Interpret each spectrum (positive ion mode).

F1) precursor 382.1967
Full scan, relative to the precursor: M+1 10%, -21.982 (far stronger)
moz:72.0809; y:38.57; label:C4H10N+
moz:74.0601; y:31.88; label:C3H8NO+
moz:86.0963; y:100.00; label:C5H12N+
moz:101.0710; y:26.59; label:C4H9N2O+
moz:110.0714; y:45.61; label:C5H8N3+
moz:136.0761; y:27.05; label:C8H10NO+
moz:156.0771; y:46.26; label:C6H10N3O2+
moz:173.1284; y:92.38; label:C8H17N2O2+
moz:179.8835; y:15.42
moz:182.0816; y:17.61; label:C9H12NO3+
moz:382.1933; y:40.23; label:C18H28N3O6+ precursor
Interpretation: Ion C18H28N3O6+, likely [M+H]+ of C18H27N3O6; structure open. Confidence 0.97. Retention time: 8.0 min. Energy setting: 50.

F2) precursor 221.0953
moz:56.0495; y:100.00; label:C3H6N+
moz:61.0108; y:47.88; label:C2H5S+
moz:74.0603; y:31.69; label:C3H8NO+
moz:86.0964; y:68.41; label:C5H12N+
moz:130.0651; y:96.34
moz:133.0319; y:53.56; label:C5H9O2S+ (loss of C3H8N2O)
moz:150.0582; y:36.45; label:C5H12NO2S+ (loss of C3H5NO)
Interpretation: Ion C8H17N2O3S+, likely [M+H]+ of C8H16N2O3S; structure open. Confidence 0.96. Retention time: 8.0 min. Energy setting: 50.
Structure candidates for C8H16N2O3S [M+H]+, most likely first: Alanyl-methionine, CSCCC(NC(=O)C(C)N)C(=O)O, p=23%; 2-(3-aminopropanoylamino)-4-methylsulfanylbutanoic acid, CSCCC(NC(=O)CCN)C(=O)O, p=5%; H-Met-Ala-OH, CSCCC(N)C(=O)NC(C)C(=O)O, p=4%; something else, p=68%

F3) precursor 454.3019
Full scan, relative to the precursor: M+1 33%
moz:50.0304; y:2.61
moz:70.0650; y:100.00; label:C4H8N+
moz:75.0660; y:2.38
moz:84.0807; y:17.71; label:C5H10N+
moz:86.0963; y:7.93; label:C5H12N+
moz:119.9610; y:2.43
moz:129.1026; y:6.64; label:C6H13N2O+
moz:130.0859; y:5.65; label:C6H12NO2+
moz:147.1129; y:6.72; label:C6H15N2O2+
moz:183.1484; y:11.19; label:C10H19N2O+
moz:226.1539; y:5.48; label:C11H20N3O2+
moz:244.1651; y:28.12; label:C11H22N3O3+
moz:313.8293; y:2.25
Interpretation: Composition C22H40N5O5+; not identified further. Confidence 1.00. Retention time: 7.9 min. Energy setting: 50.

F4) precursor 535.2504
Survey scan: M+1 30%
moz:68.0496; y:14.89; label:C4H6N+
moz:79.0397; y:4.18; label:C2H7O3+
moz:84.0030; y:4.28
moz:86.0599; y:100.00; label:C4H8NO+
moz:101.0709; y:10.14; label:C4H9N2O+
moz:120.0805; y:31.98; label:C8H10N+
moz:129.0662; y:7.61; label:C5H9N2O2+
moz:143.0813; y:47.49; label:C6H11N2O2+
moz:161.0920; y:6.23; label:C6H13N2O3+
moz:161.9032; y:4.24
moz:171.0764; y:47.44; label:C7H11N2O3+
moz:177.1028; y:6.25; label:C10H13N2O+
moz:214.1210; y:6.21
moz:242.1123; y:27.32; label:C8H14N6O3+•
moz:331.1626; y:22.53; label:C15H25NO7+•
moz:396.1504; y:4.34; label:C16H22N5O7+
Interpretation: Ion C24H35N6O8+, likely [M+H]+ of C24H34N6O8; structure open. Class: Carboxylic acids and derivatives. Confidence 0.96. Retention time: 8.0 min. Energy setting: 50.
Structure candidates for C24H34N6O8 [M+H]+, most likely first: CC(NC(=O)C(C)NC(=O)CNC(=O)C1CC(O)CN1C(=O)C(Cc1ccccc1)NC(=O)CN)C(=O)O (in silico), p=19%; something else, p=81%

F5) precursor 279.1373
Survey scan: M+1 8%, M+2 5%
moz:56.0494; y:20.09; label:C3H6N+
moz:69.0699; y:15.60; label:C5H9+
moz:70.0650; y:73.88; label:C4H8N+
moz:74.0235; y:52.73; label:C2H4NO2+
moz:74.0596; y:2.10
moz:75.0263; y:17.97
moz:84.0442; y:13.57; label:C4H6NO+
moz:86.0964; y:100.00; label:C5H12N+
moz:102.0549; y:9.15; label:C4H8NO2+
moz:120.0806; y:18.05; label:C8H10N+
moz:130.0498; y:16.50; label:C5H8NO3+
moz:149.0262; y:14.86; label:C5H9O3S+
moz:166.0531; y:64.75; label:C5H12NO3S+
moz:180.1017; y:3.78
moz:215.1387; y:7.77; label:C10H19N2O3+ (loss of CH4OS)
Interpretation: Ion C11H23N2O4S+, likely [M+H]+ of C11H22N2O4S; structure open. Class: Carboxylic acids and derivatives. Confidence 1.00. Retention time: 7.9 min. Energy setting: 50.
Structure candidates for C11H22N2O4S [M+H]+, most likely first: Ile-Met(O), CCC(C)C(N)C(=O)NC(CC[S+](C)[O-])C(=O)O, p=32%; CC(C)CC(N)C(=O)NC(CCS(C)=O)C(=O)O, p=9%; something else, p=59%

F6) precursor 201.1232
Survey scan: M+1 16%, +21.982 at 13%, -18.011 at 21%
moz:56.0495; y:30.35; label:C3H6N+
moz:72.0807; y:65.62; label:C4H10N+
moz:74.0599; y:17.37; label:C3H8NO+
moz:86.0963; y:100.00; label:C5H12N+
moz:116.0341; y:14.07; label:C4H6NO3+ (loss of C5H11N)
moz:116.1018; y:17.93
moz:132.1424; y:13.70
Interpretation: Composition C9H17N2O3+; not identified further. Class: Carboxylic acids and derivatives. Confidence 0.99. Retention time: 7.9 min. Energy setting: 50.

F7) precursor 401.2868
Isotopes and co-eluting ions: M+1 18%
moz:60.0556; y:13.65
moz:70.0651; y:39.48; label:C4H8N+
moz:72.0809; y:3.41
moz:86.0964; y:100.00; label:C5H12N+
moz:112.0869; y:4.50; label:C5H10N3+
moz:115.0868; y:4.80; label:C5H11N2O+
moz:116.0706; y:12.76; label:C5H10NO2+
moz:130.0972; y:5.03; label:C5H12N3O+
moz:156.1129; y:6.45; label:C7H14N3O+
moz:158.0925; y:11.42; label:C6H12N3O2+
moz:175.1191; y:41.97; label:C6H15N4O2+
moz:199.1804; y:15.43; label:C11H23N2O+
moz:227.1752; y:4.03; label:C12H23N2O2+
moz:271.1759; y:10.50; label:C12H23N4O3+
moz:288.2032; y:2.71
moz:366.2513; y:2.81
moz:384.2609; y:2.62
moz:401.2873; y:30.62; label:C18H37N6O4+ precursor
Interpretation: isoleucylleucylarginine, CCC(C)C(N)C(=O)NC(CC(C)C)C(=O)NC(CCCN=C(N)N)C(=O)O or a close isomer (C18H36N6O4, [M+H]+). Class: Polypeptides. Confidence 0.98. Retention time: 8.0 min. Energy setting: 50.
Structure candidates for C18H36N6O4 [M+H]+, most likely first: leucylleucylarginine, CC(C)CC(N)C(=O)NC(CC(C)C)C(=O)NC(CCCN=C(N)N)C(=O)O, p=30%; isoleucylleucylarginine, CCC(C)C(N)C(=O)NC(CC(C)C)C(=O)NC(CCCN=C(N)N)C(=O)O, p=4%; leucylisoleucylarginine, CCC(C)C(NC(=O)C(N)CC(C)C)C(=O)NC(CCCN=C(N)N)C(=O)O, p=3%; something else, p=63%

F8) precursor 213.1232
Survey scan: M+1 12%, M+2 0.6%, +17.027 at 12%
moz:70.0651; y:100.00; label:C4H8N+
moz:86.0965; y:3.74
moz:116.0706; y:9.92; label:C5H10NO2+ (loss of C5H7NO)
moz:213.1234; y:4.43; label:C10H17N2O3+ precursor
Interpretation: Composition C10H17N2O3+; not identified further. Possibly formed in the source. Confidence 1.00. Retention time: 8.0 min. Energy setting: 50.

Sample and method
MS platform: Thermo Orbitrap Exploris 240
Run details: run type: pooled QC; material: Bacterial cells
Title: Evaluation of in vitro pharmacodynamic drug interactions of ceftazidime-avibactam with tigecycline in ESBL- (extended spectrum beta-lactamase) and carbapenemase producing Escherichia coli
